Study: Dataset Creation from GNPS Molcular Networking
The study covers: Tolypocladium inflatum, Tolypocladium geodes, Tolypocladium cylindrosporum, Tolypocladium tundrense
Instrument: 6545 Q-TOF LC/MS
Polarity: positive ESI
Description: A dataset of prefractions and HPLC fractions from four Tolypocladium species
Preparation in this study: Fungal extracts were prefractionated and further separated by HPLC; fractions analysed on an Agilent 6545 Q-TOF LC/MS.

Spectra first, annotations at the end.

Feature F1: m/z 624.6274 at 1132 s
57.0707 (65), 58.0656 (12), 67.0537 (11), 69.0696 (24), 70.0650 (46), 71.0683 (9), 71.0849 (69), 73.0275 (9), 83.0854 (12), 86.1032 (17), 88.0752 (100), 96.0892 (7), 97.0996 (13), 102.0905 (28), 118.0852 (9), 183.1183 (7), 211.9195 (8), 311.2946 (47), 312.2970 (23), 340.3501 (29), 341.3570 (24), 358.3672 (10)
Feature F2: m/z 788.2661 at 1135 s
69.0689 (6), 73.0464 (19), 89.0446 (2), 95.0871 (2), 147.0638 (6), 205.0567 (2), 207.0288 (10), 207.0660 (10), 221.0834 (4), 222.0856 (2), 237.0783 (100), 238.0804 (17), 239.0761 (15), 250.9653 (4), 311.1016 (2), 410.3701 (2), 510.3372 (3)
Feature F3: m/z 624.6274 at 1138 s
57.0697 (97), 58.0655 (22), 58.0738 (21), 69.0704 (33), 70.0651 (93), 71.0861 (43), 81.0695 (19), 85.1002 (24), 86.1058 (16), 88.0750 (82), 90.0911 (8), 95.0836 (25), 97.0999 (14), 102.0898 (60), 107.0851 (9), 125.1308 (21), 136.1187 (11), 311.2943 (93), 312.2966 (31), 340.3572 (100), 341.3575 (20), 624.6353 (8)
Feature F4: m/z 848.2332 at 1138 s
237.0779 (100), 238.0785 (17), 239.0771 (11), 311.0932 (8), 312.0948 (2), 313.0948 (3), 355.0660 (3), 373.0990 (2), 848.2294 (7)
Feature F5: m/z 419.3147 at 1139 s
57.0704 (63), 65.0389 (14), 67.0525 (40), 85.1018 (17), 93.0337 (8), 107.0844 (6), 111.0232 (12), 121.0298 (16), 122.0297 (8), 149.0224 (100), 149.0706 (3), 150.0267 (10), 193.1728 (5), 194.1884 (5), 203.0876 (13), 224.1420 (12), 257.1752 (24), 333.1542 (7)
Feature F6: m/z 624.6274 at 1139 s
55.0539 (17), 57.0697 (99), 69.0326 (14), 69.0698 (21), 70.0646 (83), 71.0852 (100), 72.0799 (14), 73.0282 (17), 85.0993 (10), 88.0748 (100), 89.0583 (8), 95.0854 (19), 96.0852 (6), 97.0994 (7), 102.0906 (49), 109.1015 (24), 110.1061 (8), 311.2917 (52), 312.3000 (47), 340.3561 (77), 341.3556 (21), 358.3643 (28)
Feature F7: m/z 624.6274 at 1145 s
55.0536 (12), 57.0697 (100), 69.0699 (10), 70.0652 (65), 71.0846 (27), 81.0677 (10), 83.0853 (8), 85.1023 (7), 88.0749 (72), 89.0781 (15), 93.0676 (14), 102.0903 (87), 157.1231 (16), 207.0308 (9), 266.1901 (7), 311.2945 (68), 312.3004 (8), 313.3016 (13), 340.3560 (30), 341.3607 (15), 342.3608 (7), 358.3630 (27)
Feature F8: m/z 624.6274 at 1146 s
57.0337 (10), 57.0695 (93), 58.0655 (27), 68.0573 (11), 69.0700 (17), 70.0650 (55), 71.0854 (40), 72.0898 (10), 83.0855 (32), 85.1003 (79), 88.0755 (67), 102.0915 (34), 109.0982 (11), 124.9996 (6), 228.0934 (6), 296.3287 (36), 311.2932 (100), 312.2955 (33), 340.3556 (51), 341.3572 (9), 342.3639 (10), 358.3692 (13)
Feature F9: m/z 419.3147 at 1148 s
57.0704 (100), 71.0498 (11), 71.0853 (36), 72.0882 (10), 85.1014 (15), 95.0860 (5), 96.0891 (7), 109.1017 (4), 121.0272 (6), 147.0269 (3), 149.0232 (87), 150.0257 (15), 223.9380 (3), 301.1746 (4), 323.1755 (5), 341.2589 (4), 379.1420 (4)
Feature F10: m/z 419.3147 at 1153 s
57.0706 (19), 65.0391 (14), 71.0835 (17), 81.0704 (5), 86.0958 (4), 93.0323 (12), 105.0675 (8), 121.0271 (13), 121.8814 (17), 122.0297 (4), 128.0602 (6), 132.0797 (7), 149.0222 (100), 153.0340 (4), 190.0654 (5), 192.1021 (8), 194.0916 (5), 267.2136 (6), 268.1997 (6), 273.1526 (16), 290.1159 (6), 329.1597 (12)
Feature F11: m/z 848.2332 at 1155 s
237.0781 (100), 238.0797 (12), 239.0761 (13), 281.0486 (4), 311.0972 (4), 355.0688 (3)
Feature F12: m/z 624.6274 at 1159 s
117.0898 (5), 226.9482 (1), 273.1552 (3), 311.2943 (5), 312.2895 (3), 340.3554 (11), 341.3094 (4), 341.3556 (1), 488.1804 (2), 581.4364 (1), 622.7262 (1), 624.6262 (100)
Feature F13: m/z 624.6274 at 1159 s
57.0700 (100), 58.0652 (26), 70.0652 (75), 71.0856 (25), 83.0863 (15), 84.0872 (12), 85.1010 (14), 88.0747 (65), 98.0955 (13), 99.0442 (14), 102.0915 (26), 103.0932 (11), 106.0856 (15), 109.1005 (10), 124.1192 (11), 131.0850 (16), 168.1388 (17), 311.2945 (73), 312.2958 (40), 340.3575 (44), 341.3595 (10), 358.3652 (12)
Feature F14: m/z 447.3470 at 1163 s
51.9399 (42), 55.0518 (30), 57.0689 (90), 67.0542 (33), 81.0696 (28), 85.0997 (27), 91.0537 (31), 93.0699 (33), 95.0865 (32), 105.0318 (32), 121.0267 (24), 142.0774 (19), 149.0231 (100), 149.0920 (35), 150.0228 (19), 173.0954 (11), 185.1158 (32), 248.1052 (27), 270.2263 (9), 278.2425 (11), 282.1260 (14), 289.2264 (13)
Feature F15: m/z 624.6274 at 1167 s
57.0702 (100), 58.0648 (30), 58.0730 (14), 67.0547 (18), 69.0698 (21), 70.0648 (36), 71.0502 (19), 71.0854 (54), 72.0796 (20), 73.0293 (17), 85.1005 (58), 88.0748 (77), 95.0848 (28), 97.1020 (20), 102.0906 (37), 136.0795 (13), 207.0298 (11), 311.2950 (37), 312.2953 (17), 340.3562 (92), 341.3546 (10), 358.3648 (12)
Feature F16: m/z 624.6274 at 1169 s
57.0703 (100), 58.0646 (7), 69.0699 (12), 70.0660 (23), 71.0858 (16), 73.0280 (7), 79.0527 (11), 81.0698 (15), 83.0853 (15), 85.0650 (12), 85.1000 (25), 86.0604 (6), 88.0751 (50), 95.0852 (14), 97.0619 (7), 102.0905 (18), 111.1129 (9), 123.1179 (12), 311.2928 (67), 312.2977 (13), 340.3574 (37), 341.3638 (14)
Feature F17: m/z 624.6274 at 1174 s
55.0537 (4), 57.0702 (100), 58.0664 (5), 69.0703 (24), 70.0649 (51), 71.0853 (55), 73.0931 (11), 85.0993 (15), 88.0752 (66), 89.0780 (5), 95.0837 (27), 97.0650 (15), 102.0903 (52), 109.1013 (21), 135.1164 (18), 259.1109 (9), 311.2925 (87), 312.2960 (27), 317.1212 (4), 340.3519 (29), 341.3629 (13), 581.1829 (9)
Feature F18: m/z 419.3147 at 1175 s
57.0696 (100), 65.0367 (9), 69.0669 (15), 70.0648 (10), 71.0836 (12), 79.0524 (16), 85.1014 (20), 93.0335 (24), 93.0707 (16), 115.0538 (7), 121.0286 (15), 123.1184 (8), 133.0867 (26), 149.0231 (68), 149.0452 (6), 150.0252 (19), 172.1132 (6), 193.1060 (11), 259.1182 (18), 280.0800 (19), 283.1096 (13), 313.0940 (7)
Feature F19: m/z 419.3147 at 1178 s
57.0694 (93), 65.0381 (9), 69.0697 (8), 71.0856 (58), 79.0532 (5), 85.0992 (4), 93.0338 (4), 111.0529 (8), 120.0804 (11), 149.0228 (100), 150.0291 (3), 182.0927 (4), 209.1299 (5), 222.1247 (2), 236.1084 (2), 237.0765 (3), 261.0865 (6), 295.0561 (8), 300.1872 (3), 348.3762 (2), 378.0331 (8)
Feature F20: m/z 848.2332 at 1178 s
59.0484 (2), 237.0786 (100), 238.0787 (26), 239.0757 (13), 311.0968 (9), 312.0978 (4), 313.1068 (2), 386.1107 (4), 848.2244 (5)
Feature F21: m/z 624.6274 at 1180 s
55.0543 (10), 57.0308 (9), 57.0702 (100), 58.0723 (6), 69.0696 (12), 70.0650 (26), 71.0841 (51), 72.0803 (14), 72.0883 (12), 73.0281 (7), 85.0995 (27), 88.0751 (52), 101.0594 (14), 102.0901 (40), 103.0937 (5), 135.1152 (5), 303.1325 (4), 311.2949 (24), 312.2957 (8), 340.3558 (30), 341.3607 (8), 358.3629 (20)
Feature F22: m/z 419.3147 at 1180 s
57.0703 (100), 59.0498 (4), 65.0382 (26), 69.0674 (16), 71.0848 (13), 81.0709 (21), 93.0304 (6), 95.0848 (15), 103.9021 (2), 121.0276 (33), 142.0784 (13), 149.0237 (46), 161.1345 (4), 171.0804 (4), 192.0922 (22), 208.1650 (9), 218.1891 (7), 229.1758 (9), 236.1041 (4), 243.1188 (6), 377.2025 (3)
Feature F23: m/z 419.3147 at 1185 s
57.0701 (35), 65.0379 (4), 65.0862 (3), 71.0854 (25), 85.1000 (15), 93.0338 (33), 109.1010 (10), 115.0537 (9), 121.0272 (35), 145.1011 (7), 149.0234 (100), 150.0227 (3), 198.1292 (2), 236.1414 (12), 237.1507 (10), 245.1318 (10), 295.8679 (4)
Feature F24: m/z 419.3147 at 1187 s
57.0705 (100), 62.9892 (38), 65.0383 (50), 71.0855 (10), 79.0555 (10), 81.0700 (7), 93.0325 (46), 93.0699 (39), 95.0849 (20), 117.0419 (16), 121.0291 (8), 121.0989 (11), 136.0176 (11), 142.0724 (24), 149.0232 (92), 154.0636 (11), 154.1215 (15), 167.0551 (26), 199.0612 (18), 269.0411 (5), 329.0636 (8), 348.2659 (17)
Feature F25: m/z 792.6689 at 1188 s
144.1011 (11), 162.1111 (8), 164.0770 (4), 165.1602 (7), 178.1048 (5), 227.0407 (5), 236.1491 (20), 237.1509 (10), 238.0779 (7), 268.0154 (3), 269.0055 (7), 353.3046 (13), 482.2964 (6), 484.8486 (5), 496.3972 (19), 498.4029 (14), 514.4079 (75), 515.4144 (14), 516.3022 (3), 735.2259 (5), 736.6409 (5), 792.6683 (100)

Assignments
F1 (624.6274): Ion formula C40H82NO3+; adduct and structure open. Likely class: Fatty Acyls.
Chance of each structure for C40H81NO3 [M+H]+: 2-[2-hydroxyethyl(octadecyl)amino]ethyl octadecanoate, CCCCCCCCCCCCCCCCCCN(CCO)CCOC(=O)CCCCCCCCCCCCCCCCC (48%) | other (52%)
Annotated peaks: 57.0707 C4H9+ | 58.0656 C3H8N+ | 67.0537 C5H7+ | 69.0696 C5H9+ | 70.0650 C4H8N+ | 71.0849 C5H11+ | 73.0275 C3H5O2+ | 83.0854 C6H11+ | 88.0752 C4H10NO+ | 102.0905 C5H12NO+ | 118.0852 C5H12NO2+ | 311.2946 C20H39O2+ | 358.3672 C22H48NO2+
F2 (788.2661): Not annotated.
F3 (624.6274): Ion formula C40H82NO3+; adduct and structure open. Likely class: Fatty Acyls.
Chance of each structure for C40H81NO3 [M+H]+: 2-[2-hydroxyethyl(octadecyl)amino]ethyl octadecanoate, CCCCCCCCCCCCCCCCCCN(CCO)CCOC(=O)CCCCCCCCCCCCCCCCC (48%) | other (52%)
Annotated peaks: 57.0697 C4H9+ | 58.0655 C3H8N+ | 69.0704 C5H9+ | 70.0651 C4H8N+ | 71.0861 C5H11+ | 81.0695 C6H9+ | 85.1002 C6H13+ | 88.0750 C4H10NO+ | 90.0911 C4H12NO+ | 107.0851 C8H11+ | 311.2943 C20H39O2+ | 340.3572 C22H46NO+ | 624.6353 C40H82NO3+ precursor
F4 (848.2332): Unknown.
F5 (419.3147): C26H43O4+; most likely C26H42O4 as [M+H]+. No structure assigned. Likely class: Benzene and substituted derivatives. Estimated probability 0.93.
Chance of each structure for C26H42O4 [M+H]+: Diisononyl phthalate, CC(C)CCCCCCOC(=O)c1ccccc1C(=O)OCCCCCCC(C)C (15%) | Octyl decyl phthalate, CCCCCCCCCCOC(=O)c1ccccc1C(=O)OCCCCCCCC (7%) | Dinonyl phthalate, CCCCCCCCCOC(=O)c1ccccc1C(=O)OCCCCCCCCC (5%) | 2-(16-methylheptadecoxycarbonyl)benzoic acid, CC(C)CCCCCCCCCCCCCCCOC(=O)c1ccccc1C(=O)O (4%) | bis(4,5,5-trimethylhexyl) benzene-1,2-dicarboxylate, CC(CCCOC(=O)c1ccccc1C(=O)OCCCC(C)C(C)(C)C)C(C)(C)C (4%) | other (65%)
Annotated peaks: 57.0704 C4H9+ | 65.0389 C5H5+ | 85.1018 C6H13+ | 93.0337 C6H5O+ | 107.0844 C8H11+ | 149.0224 C8H5O3+ | 257.1752 C14H25O4+
F6 (624.6274): Ion formula C40H82NO3+; adduct and structure open. Likely class: Fatty Acyls.
Chance of each structure for C40H81NO3 [M+H]+: 2-[2-hydroxyethyl(octadecyl)amino]ethyl octadecanoate, CCCCCCCCCCCCCCCCCCN(CCO)CCOC(=O)CCCCCCCCCCCCCCCCC (48%) | other (52%)
Annotated peaks: 55.0539 C4H7+ | 57.0697 C4H9+ | 69.0326 C4H5O+ | 69.0698 C5H9+ | 70.0646 C4H8N+ | 71.0852 C5H11+ | 72.0799 C4H10N+ | 73.0282 C3H5O2+ | 88.0748 C4H10NO+ | 95.0854 C7H11+ | 102.0906 C5H12NO+ | 109.1015 C8H13+ | 340.3561 C22H46NO+
F7 (624.6274): Ion formula C40H82NO3+; adduct and structure open. Likely class: Fatty Acyls. Estimated probability 0.99.
Chance of each structure for C40H81NO3 [M+H]+: 2-[2-hydroxyethyl(octadecyl)amino]ethyl octadecanoate, CCCCCCCCCCCCCCCCCCN(CCO)CCOC(=O)CCCCCCCCCCCCCCCCC (48%) | other (52%)
Annotated peaks: 55.0536 C4H7+ | 57.0697 C4H9+ | 69.0699 C5H9+ | 70.0652 C4H8N+ | 71.0846 C5H11+ | 83.0853 C6H11+ | 88.0749 C4H10NO+ | 102.0903 C5H12NO+ | 157.1231 C9H17O2+ | 311.2945 C20H39O2+ | 340.3560 C22H46NO+
F8 (624.6274): Ion formula C40H82NO3+; adduct and structure open. Likely class: Fatty Acyls.
Chance of each structure for C40H81NO3 [M+H]+: 2-[2-hydroxyethyl(octadecyl)amino]ethyl octadecanoate, CCCCCCCCCCCCCCCCCCN(CCO)CCOC(=O)CCCCCCCCCCCCCCCCC (48%) | other (52%)
Annotated peaks: 57.0337 C3H5O+ | 57.0695 C4H9+ | 58.0655 C3H8N+ | 69.0700 C5H9+ | 70.0650 C4H8N+ | 71.0854 C5H11+ | 83.0855 C6H11+ | 85.1003 C6H13+ | 88.0755 C4H10NO+ | 102.0915 C5H12NO+ | 311.2932 C20H39O2+ | 340.3556 C22H46NO+ | 358.3692 C22H48NO2+
F9 (419.3147): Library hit: Diisononyl phthalate; C26H42O4; [M+H]+; CC(C)CCCCCCOC(=O)c1ccccc1C(=O)OCCCCCCC(C)C. No standard was run, so an isomer is possible. Compound class: Benzenoids > Benzene and substituted derivatives.
Annotated peaks: 57.0704 C4H9+ | 71.0853 C5H11+ | 85.1014 C6H13+ | 121.0272 C7H5O2+ | 149.0232 C8H5O3+
F10 (419.3147): C26H43O4+; most likely C26H42O4 as [M+H]+. No structure assigned. Likely class: Benzene and substituted derivatives.
Chance of each structure for C26H42O4 [M+H]+: Diisononyl phthalate, CC(C)CCCCCCOC(=O)c1ccccc1C(=O)OCCCCCCC(C)C (7%) | Dinonyl phthalate, CCCCCCCCCOC(=O)c1ccccc1C(=O)OCCCCCCCCC (5%) | Octyl decyl phthalate, CCCCCCCCCCOC(=O)c1ccccc1C(=O)OCCCCCCCC (5%) | CC(C)CCCCCCCCOC(=O)c1ccccc1C(=O)OCCCCC(C)C (5%) | other (78%)
Annotated peaks: 57.0706 C4H9+ | 65.0391 C5H5+ | 81.0704 C6H9+ | 93.0323 C6H5O+ | 149.0222 C8H5O3+
F11 (848.2332): Not annotated.
F12 (624.6274): Ion formula C40H82NO3+; adduct and structure open.
Annotated peaks: 311.2943 C20H39O2+ | 312.2895 C19H38NO2+ | 340.3554 C22H46NO+ | 624.6262 C40H82NO3+ precursor
F13 (624.6274): Ion formula C40H82NO3+; adduct and structure open. Likely class: Fatty Acyls. Estimated probability 0.99.
Chance of each structure for C40H81NO3 [M+H]+: 2-[2-hydroxyethyl(octadecyl)amino]ethyl octadecanoate, CCCCCCCCCCCCCCCCCCN(CCO)CCOC(=O)CCCCCCCCCCCCCCCCC (48%) | other (52%)
Annotated peaks: 57.0700 C4H9+ | 58.0652 C3H8N+ | 70.0652 C4H8N+ | 71.0856 C5H11+ | 83.0863 C6H11+ | 85.1010 C6H13+ | 88.0747 C4H10NO+ | 98.0955 C6H12N+ | 99.0442 C5H7O2+ | 102.0915 C5H12NO+ | 106.0856 C4H12NO2+ | 109.1005 C8H13+ | 131.0850 C10H11+ | 168.1388 C10H18NO+ | 311.2945 C20H39O2+ | 340.3575 C22H46NO+ | 358.3652 C22H48NO2+
F14 (447.3470): C28H47O4+; most likely C28H46O4 as [M+H]+. No structure assigned. Estimated probability 0.90.
Chance of each structure for C28H46O4 [M+H]+: Didecyl phthalate, CCCCCCCCCCOC(=O)c1ccccc1C(=O)OCCCCCCCCCC (13%) | other (87%)
Annotated peaks: 57.0689 C4H9+ | 67.0542 C5H7+ | 81.0696 C6H9+ | 91.0537 C7H7+ | 93.0699 C7H9+ | 142.0774 C11H10+• | 149.0231 C8H5O3+ | 173.0954 C12H13O+ | 185.1158 C10H17O3+
F15 (624.6274): Ion formula C40H82NO3+; adduct and structure open. Likely class: Fatty Acyls. Estimated probability 0.99.
Chance of each structure for C40H81NO3 [M+H]+: 2-[2-hydroxyethyl(octadecyl)amino]ethyl octadecanoate, CCCCCCCCCCCCCCCCCCN(CCO)CCOC(=O)CCCCCCCCCCCCCCCCC (48%) | other (52%)
Annotated peaks: 57.0702 C4H9+ | 58.0648 C3H8N+ | 67.0547 C5H7+ | 69.0698 C5H9+ | 70.0648 C4H8N+ | 71.0854 C5H11+ | 73.0293 C3H5O2+ | 85.1005 C6H13+ | 88.0748 C4H10NO+ | 95.0848 C7H11+ | 97.1020 C7H13+ | 102.0906 C5H12NO+ | 311.2950 C20H39O2+ | 340.3562 C22H46NO+
F16 (624.6274): Ion formula C40H82NO3+; adduct and structure open. Likely class: Fatty Acyls. Estimated probability 0.99.
Chance of each structure for C40H81NO3 [M+H]+: 2-[2-hydroxyethyl(octadecyl)amino]ethyl octadecanoate, CCCCCCCCCCCCCCCCCCN(CCO)CCOC(=O)CCCCCCCCCCCCCCCCC (48%) | other (52%)
Annotated peaks: 57.0703 C4H9+ | 58.0646 C3H8N+ | 69.0699 C5H9+ | 70.0660 C4H8N+ | 71.0858 C5H11+ | 73.0280 C3H5O2+ | 81.0698 C6H9+ | 83.0853 C6H11+ | 85.0650 C5H9O+ | 86.0604 C4H8NO+ | 88.0751 C4H10NO+ | 95.0852 C7H11+ | 102.0905 C5H12NO+ | 311.2928 C20H39O2+ | 340.3574 C22H46NO+
F17 (624.6274): Ion formula C40H82NO3+; adduct and structure open. Likely class: Fatty Acyls.
Chance of each structure for C40H81NO3 [M+H]+: 2-[2-hydroxyethyl(octadecyl)amino]ethyl octadecanoate, CCCCCCCCCCCCCCCCCCN(CCO)CCOC(=O)CCCCCCCCCCCCCCCCC (48%) | other (52%)
Annotated peaks: 57.0702 C4H9+ | 69.0703 C5H9+ | 70.0649 C4H8N+ | 71.0853 C5H11+ | 88.0752 C4H10NO+ | 97.0650 C6H9O+ | 102.0903 C5H12NO+ | 109.1013 C8H13+ | 135.1164 C10H15+ | 311.2925 C20H39O2+
F18 (419.3147): C26H43O4+; most likely C26H42O4 as [M+H]+. No structure assigned. Likely class: Benzene and substituted derivatives. Estimated probability 0.94.
Chance of each structure for C26H42O4 [M+H]+: Diisononyl phthalate, CC(C)CCCCCCOC(=O)c1ccccc1C(=O)OCCCCCCC(C)C (10%) | Octyl decyl phthalate, CCCCCCCCCCOC(=O)c1ccccc1C(=O)OCCCCCCCC (4%) | CC(C)CCCCCCCOC(=O)c1ccccc1C(=O)OCCCCCC(C)C (4%) | other (82%)
Annotated peaks: 57.0696 C4H9+ | 85.1014 C6H13+ | 93.0335 C6H5O+ | 93.0707 C7H9+ | 115.0538 C9H7+ | 121.0286 C7H5O2+ | 149.0231 C8H5O3+
F19 (419.3147): Level 2: Diisononyl phthalate | C26H42O4 | [M+H]+ | CC(C)CCCCCCOC(=O)c1ccccc1C(=O)OCCCCCCC(C)C Isomers are not excluded. Class: Benzenoids / Benzene and substituted derivatives.
Annotated peaks: 57.0694 C4H9+ | 65.0381 C5H5+ | 71.0856 C5H11+ | 93.0338 C6H5O+ | 149.0228 C8H5O3+
F20 (848.2332): No annotation.
F21 (624.6274): Ion formula C40H82NO3+; adduct and structure open. Likely class: Fatty Acyls. Estimated probability 0.99.
Chance of each structure for C40H81NO3 [M+H]+: 2-[2-hydroxyethyl(octadecyl)amino]ethyl octadecanoate, CCCCCCCCCCCCCCCCCCN(CCO)CCOC(=O)CCCCCCCCCCCCCCCCC (48%) | other (52%)
Annotated peaks: 55.0543 C4H7+ | 57.0702 C4H9+ | 69.0696 C5H9+ | 70.0650 C4H8N+ | 72.0803 C4H10N+ | 73.0281 C3H5O2+ | 88.0751 C4H10NO+ | 101.0594 C5H9O2+ | 311.2949 C20H39O2+ | 340.3558 C22H46NO+
F22 (419.3147): C26H43O4+; most likely C26H42O4 as [M+H]+. No structure assigned. Likely class: Benzene and substituted derivatives. Estimated probability 0.92.
Chance of each structure for C26H42O4 [M+H]+: Diisononyl phthalate, CC(C)CCCCCCOC(=O)c1ccccc1C(=O)OCCCCCCC(C)C (25%) | Bis(3,5,5-trimethylhexyl) phthalate, CC(CCOC(=O)c1ccccc1C(=O)OCCC(C)CC(C)(C)C)CC(C)(C)C (9%) | CC(C)CCCCCCCCOC(=O)c1ccccc1C(=O)OCCCCC(C)C (9%) | CC(C)CCCCCCCOC(=O)c1ccccc1C(=O)OCCCCCC(C)C (7%) | Octyl decyl phthalate, CCCCCCCCCCOC(=O)c1ccccc1C(=O)OCCCCCCCC (5%) | other (45%)
Annotated peaks: 57.0703 C4H9+ | 65.0382 C5H5+ | 71.0848 C5H11+ | 95.0848 C7H11+ | 121.0276 C7H5O2+ | 142.0784 C11H10+• | 149.0237 C8H5O3+ | 171.0804 C12H11O+ | 192.0922 C15H12+•
F23 (419.3147): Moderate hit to Diisononyl phthalate, CC(C)CCCCCCOC(=O)c1ccccc1C(=O)OCCCCCCC(C)C; C26H42O4 as [M+H]+. The formula is firmer than the structure. Class: Benzenoids / Benzene and substituted derivatives.
Annotated peaks: 57.0701 C4H9+ | 65.0379 C5H5+ | 71.0854 C5H11+ | 93.0338 C6H5O+ | 121.0272 C7H5O2+ | 149.0234 C8H5O3+
F24 (419.3147): C26H43O4+; most likely C26H42O4 as [M+H]+. No structure assigned. Likely class: Benzene and substituted derivatives. Estimated probability 0.91.
Chance of each structure for C26H42O4 [M+H]+: Diisononyl phthalate, CC(C)CCCCCCOC(=O)c1ccccc1C(=O)OCCCCCCC(C)C (7%) | Octyl decyl phthalate, CCCCCCCCCCOC(=O)c1ccccc1C(=O)OCCCCCCCC (6%) | Dinonyl phthalate, CCCCCCCCCOC(=O)c1ccccc1C(=O)OCCCCCCCCC (4%) | CC(C)CCCCCCCOC(=O)c1ccccc1C(=O)OCCCCCC(C)C (3%) | other (80%)
Annotated peaks: 57.0705 C4H9+ | 65.0383 C5H5+ | 71.0855 C5H11+ | 81.0700 C6H9+ | 93.0325 C6H5O+ | 93.0699 C7H9+ | 95.0849 C7H11+ | 121.0291 C7H5O2+ | 149.0232 C8H5O3+ | 348.2659 C22H36O3+•
F25 (792.6689): DGTS 38:2, C48H89NO7, [M+H]+; DGTS or DGTA betaine lipid by its class-specific fragments.
Annotated peaks: 144.1011 C7H14NO2+ | 236.1491 C10H22NO5+ | 353.3046 C22H41O3+ | 496.3972 C29H54NO5+ | 514.4079 C29H56NO6+ | 736.6409 C45H86NO6+ | 792.6683 C48H90NO7+ precursor
